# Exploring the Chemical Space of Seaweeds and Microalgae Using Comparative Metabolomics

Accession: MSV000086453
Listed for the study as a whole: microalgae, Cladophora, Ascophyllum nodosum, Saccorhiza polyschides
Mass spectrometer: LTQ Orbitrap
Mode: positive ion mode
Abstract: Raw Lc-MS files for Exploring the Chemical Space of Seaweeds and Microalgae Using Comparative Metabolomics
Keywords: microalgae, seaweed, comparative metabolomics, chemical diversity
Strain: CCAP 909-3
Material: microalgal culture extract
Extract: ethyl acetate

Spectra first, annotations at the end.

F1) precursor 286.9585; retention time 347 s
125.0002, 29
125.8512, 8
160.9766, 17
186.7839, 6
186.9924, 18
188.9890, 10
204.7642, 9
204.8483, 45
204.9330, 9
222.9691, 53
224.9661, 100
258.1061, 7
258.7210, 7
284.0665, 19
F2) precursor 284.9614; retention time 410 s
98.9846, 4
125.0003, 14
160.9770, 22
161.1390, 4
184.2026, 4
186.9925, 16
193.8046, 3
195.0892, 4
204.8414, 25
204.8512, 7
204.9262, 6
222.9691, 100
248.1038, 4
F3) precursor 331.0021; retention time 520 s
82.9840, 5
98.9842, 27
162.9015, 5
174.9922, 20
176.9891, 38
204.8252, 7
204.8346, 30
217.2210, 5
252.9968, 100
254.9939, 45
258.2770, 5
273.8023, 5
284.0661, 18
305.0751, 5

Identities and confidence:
F1 (286.9585): No annotation.
F2 (284.9614): C6H12Cl3O4P, [M+H]+: Tris(2-chloroethyl) phosphate or an isomer (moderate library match). O=P(OCCCl)(OCCCl)OCCCl. Class: Organic phosphoric acids and derivatives.
F3 (331.0021): No annotation.
